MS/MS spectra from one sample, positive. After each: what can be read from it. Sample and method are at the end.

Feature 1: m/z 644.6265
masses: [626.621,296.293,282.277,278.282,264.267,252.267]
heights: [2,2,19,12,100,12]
Fragments are those of a ceramide. Mass fits Cer 18:1;O2/25:1, C43H83NO3, as [M+H-H2O]+. Eluted at 3854 s.
Peak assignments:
252.267: C17H34N+
264.267: C18H34N+
278.282: C19H36N+
282.277: C18H36NO+

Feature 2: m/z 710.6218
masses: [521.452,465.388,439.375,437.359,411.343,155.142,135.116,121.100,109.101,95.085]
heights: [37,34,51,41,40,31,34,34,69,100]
Level 3: TG 40:1 | C43H80O6 | [M+NH4]+. Eluted at 3935 s.
Peak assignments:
95.085: C7H11+
109.101: C8H13+
121.100: C9H13+
135.116: C10H15+
155.142: C10H19O+
411.343: C25H47O4+
437.359: C27H49O4+
439.375: C27H51O4+
521.452: C33H61O4+

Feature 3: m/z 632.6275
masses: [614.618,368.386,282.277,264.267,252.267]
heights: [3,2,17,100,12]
ceramide; Cer 18:1;O2/24:0; C42H83NO3; [M+H-H2O]+. Eluted at 3891 s.
Peak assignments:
252.267: C17H34N+
264.267: C18H34N+
282.277: C18H36NO+

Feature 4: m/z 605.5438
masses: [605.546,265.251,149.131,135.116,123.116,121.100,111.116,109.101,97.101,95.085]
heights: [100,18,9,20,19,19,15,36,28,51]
C39H73O4+; most likely C39H74O5 as [M+H-H2O]+. No structure assigned. Class: Glycerolipids. Estimated probability 0.95. Eluted at 3964 s.
Peak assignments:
95.085: C7H11+
97.101: C7H13+
109.101: C8H13+
111.116: C8H15+
121.100: C9H13+
123.116: C9H15+
135.116: C10H15+
149.131: C11H17+
265.251: C18H33O+
605.546: C39H73O4+ (precursor)

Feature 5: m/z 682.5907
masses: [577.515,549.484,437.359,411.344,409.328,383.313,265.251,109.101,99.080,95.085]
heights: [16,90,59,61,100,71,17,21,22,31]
triacylglycerol; TG 38:1; C41H76O6; [M+NH4]+. Eluted at 3848 s.
Peak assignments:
95.085: C7H11+
99.080: C6H11O+
109.101: C8H13+
265.251: C18H33O+
383.313: C23H43O4+
409.328: C25H45O4+
411.344: C25H47O4+
437.359: C27H49O4+
549.484: C35H65O4+
577.515: C37H69O4+

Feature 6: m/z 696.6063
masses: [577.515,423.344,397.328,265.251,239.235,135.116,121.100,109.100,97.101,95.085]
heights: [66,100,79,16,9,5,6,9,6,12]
[M+NH4]+ of TG 39:1, C42H78O6 (rule-based lipid annotation). Eluted at 3908 s.
Peak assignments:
95.085: C7H11+
97.101: C7H13+
109.100: C8H13+
121.100: C9H13+
135.116: C10H15+
239.235: C16H31O+
265.251: C18H33O+
397.328: C24H45O4+
423.344: C26H47O4+
577.515: C37H69O4+

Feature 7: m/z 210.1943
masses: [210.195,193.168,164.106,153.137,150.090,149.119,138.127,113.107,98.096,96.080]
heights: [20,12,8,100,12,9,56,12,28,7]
C12H24N3+; most likely C12H23N3 as [M+H]+. No structure assigned. Estimated probability 0.85. Eluted at 4010 s.
Peak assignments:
96.080: C6H10N+
98.096: C6H12N+
113.107: C6H13N2+
138.127: C9H16N+
153.137: C9H17N2+
193.168: C12H21N2+
210.195: C12H24N3+ (precursor)

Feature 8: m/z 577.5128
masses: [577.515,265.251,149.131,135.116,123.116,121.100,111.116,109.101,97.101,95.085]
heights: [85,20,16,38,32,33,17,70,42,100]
C37H69O4+; most likely C37H70O5 as [M+H-H2O]+. No structure assigned. Class: Glycerolipids. Estimated probability 0.95. Eluted at 3951 s.
Peak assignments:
95.085: C7H11+
97.101: C7H13+
109.101: C8H13+
111.116: C8H15+
121.100: C9H13+
123.116: C9H15+
135.116: C10H15+
149.131: C11H17+
265.251: C18H33O+
577.515: C37H69O4+ (precursor)

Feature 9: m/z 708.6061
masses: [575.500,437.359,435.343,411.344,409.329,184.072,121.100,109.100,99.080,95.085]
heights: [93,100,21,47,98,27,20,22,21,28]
Level 3: TG 40:2 | C43H78O6 | [M+NH4]+. Eluted at 3861 s.
Peak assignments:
95.085: C7H11+
99.080: C6H11O+
109.100: C8H13+
121.100: C9H13+
409.329: C25H45O4+
411.344: C25H47O4+
435.343: C27H47O4+
437.359: C27H49O4+
575.500: C37H67O4+

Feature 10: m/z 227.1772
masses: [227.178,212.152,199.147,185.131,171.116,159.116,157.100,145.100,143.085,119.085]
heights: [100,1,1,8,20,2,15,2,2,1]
Ion formula C17H23+; adduct and structure open. Estimated probability 1.00. Eluted at 3940 s.
Possible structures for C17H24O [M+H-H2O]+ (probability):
1,1,4a,6-tetramethyl-3,4,9,9a-tetrahydro-2H-fluoren-9-ol, Cc1ccc2c(c1)C1(C)CCCC(C)(C)C1C2O (24%)
1,4a,7-trimethyl-2,3,4,9,10,10a-hexahydrophenanthren-1-ol, Cc1ccc2c(c1)CCC1C(C)(O)CCCC21C (4%)
1,4a,6-trimethyl-2,3,4,9,10,10a-hexahydrophenanthren-1-ol, Cc1ccc2c(c1)C1(C)CCCC(C)(O)C1CC2 (4%)
Cc1ccc2c(c1)CCC(C)(O)CCC1(C)CC21 (3%)
1,1,4a,9-tetramethyl-2,3,4,9a-tetrahydrofluoren-9-ol, CC1(C)CCCC2(C)c3ccccc3C(C)(O)C12 (3%)
not listed (62%)
Peak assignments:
119.085: C9H11+
143.085: C11H11+
145.100: C11H13+
157.100: C12H13+
159.116: C12H15+
171.116: C13H15+
185.131: C14H17+
199.147: C15H19+
227.178: C17H23+ (precursor)

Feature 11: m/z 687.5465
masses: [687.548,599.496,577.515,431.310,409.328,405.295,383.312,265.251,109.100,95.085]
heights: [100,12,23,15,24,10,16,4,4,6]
C41H76NaO6+; most likely C41H76O6 as [M+Na]+. No structure assigned. Class: Glycerolipids. Estimated probability 0.97. Eluted at 3867 s.
Peak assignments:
95.085: C7H11+
109.100: C8H13+
265.251: C18H33O+
383.312: C23H43O4+
405.295: C23H42NaO4+
409.328: C25H45O4+
431.310: C25H44NaO4+
599.496: C37H68NaO4+
687.548: C41H76NaO6+ (precursor)

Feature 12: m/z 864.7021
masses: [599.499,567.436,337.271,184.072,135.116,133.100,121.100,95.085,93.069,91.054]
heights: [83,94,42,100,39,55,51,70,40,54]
Level 3: TG 52:8 | C55H90O6 | [M+NH4]+. Eluted at 3989 s.
Peak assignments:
91.054: C7H7+
93.069: C7H9+
95.085: C7H11+
121.100: C9H13+
133.100: C10H13+
135.116: C10H15+
337.271: C21H37O3+
567.436: C37H59O4+
599.499: C39H67O4+

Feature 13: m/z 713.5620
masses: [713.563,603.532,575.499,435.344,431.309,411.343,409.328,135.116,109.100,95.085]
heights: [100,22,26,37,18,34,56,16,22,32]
Best ion formula, uncertain: C43H78NaO6+. Eluted at 3881 s.
Peak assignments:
95.085: C7H11+
109.100: C8H13+
135.116: C10H15+
409.328: C25H45O4+
411.343: C25H47O4+
431.309: C25H44NaO4+
435.344: C27H47O4+
603.532: C39H71O4+
713.563: C43H78NaO6+ (precursor)

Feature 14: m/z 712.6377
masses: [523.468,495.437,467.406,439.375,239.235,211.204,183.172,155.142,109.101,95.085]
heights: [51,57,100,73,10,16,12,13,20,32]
Lipid: TG 40:0 (C43H82O6, [M+NH4]+). Eluted at 4006 s.
Peak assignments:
95.085: C7H11+
109.101: C8H13+
155.142: C10H19O+
183.172: C12H23O+
211.204: C14H27O+
239.235: C16H31O+
439.375: C27H51O4+
467.406: C29H55O4+
495.437: C31H59O4+
523.468: C33H63O4+

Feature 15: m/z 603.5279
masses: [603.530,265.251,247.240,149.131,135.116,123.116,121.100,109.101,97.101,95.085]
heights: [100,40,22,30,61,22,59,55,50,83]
Ion formula C39H71O4+; adduct and structure open. Class: Glycerolipids. Estimated probability 1.00. Eluted at 3880 s.
Peak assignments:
95.085: C7H11+
97.101: C7H13+
109.101: C8H13+
121.100: C9H13+
123.116: C9H15+
135.116: C10H15+
149.131: C11H17+
247.240: C18H31+
265.251: C18H33O+
603.530: C39H71O4+ (precursor)

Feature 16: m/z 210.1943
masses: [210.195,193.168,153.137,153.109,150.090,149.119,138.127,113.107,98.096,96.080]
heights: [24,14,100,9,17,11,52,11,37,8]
C12H24N3+; most likely C12H23N3 as [M+H]+. No structure assigned. Estimated probability 0.85. Eluted at 3918 s.
Peak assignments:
96.080: C6H10N+
98.096: C6H12N+
113.107: C6H13N2+
138.127: C9H16N+
149.119: C10H15N+•
153.137: C9H17N2+
193.168: C12H21N2+
210.195: C12H24N3+ (precursor)

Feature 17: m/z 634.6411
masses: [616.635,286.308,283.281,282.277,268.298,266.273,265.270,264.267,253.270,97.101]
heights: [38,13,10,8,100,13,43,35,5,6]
C42H84NO2+; most likely C42H83NO2 as [M+H]+. No structure assigned. Estimated probability 0.91. Eluted at 3897 s.
Possible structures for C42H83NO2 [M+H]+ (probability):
N-[(2S,3R)-3-hydroxyoctadecan-2-yl]tetracos-15-enamide, CCCCCCCCC=CCCCCCCCCCCCCCC(=O)NC(C)C(O)CCCCCCCCCCCCCCC (30%)
CCCCCCCCC=CCCCCCCCCCCCCCC(=O)NCCCCCCCCCCCCCCCCCCO (in silico) (3%)
not listed (67%)
Peak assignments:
97.101: C7H13+
264.267: C18H34N+
268.298: C18H38N+
282.277: C18H36NO+
286.308: C18H40NO+
616.635: C42H82NO+

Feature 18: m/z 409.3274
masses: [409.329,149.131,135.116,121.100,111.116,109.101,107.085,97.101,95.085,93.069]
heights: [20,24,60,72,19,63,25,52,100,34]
Ion formula C25H45O4+; adduct and structure open. May be an in-source fragment. Estimated probability 1.00. Eluted at 3865 s.
Peak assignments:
93.069: C7H9+
95.085: C7H11+
97.101: C7H13+
107.085: C8H11+
109.101: C8H13+
111.116: C8H15+
121.100: C9H13+
135.116: C10H15+
149.131: C11H17+
409.329: C25H45O4+ (precursor)

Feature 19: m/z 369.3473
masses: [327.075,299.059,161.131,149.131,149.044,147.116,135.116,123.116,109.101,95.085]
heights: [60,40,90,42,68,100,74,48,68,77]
Ion formula C27H45+; adduct and structure open. Estimated probability 1.00. Eluted at 3837 s.
Possible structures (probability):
Cholesterol, CC(C)CCCC(C)C1CCC2C3CC=C4CC(O)CCC4(C)C3CCC12C as [M+H-H2O]+ (25%)
5-beta-cholestan-3-beta,6-beta-diol, CC(C)CCCC(C)C1CCC2C3CC(O)C4CC(O)CCC4(C)C3CCC12C as [M+H-2H2O]+ (12%)
5beta-cholestane-3alpha,7alpha-diol, CC(C)CCCC(C)C1CCC2C3C(O)CC4CC(O)CCC4(C)C3CCC12C as [M+H-2H2O]+ (10%)
CCCCCCC(C)C1CCC2C3CC=C4CC(O)CCC4(C)C3CCC12C as [M+H-H2O]+ (8%)
5beta-Cholestane-3alpha,12alpha-diol, CC(C)CCCC(C)C1CCC2C3CCC4CC(O)CCC4(C)C3CC(O)C12C as [M+H-2H2O]+ (4%)
not listed (41%)
Peak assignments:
95.085: C7H11+
109.101: C8H13+
123.116: C9H15+
135.116: C10H15+
147.116: C11H15+
149.131: C11H17+
161.131: C12H17+

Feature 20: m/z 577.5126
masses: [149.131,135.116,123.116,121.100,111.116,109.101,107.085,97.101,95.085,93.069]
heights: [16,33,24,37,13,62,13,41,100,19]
C37H69O4+; most likely C37H70O5 as [M+H-H2O]+. No structure assigned. Class: Glycerolipids. Estimated probability 0.95. Eluted at 3862 s.
Peak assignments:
93.069: C7H9+
95.085: C7H11+
97.101: C7H13+
107.085: C8H11+
109.101: C8H13+
111.116: C8H15+
121.100: C9H13+
123.116: C9H15+
135.116: C10H15+
149.131: C11H17+

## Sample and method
Organism or sample type: Mus musculus
Study design: Lipidomics of mouse lungs during normal postnatal development, comparing post-natal day 7, day 14 and adult animals. Lipid fractions from a modified Folch extraction were analysed by LC-MS/MS.
Preparation in this study: Modified Folch chloroform-methanol-water extraction; lipid layer in methanol; nanoUPLC HSS T3 column, 90 min gradient; Velos Orbitrap, HCD and CID, positive mode.
Run details: strain: C57BL/6J; method: LC-MS/MS lipidomics, HSS T3 column, Velos Orbitrap, positive mode; material: lung
Dataset: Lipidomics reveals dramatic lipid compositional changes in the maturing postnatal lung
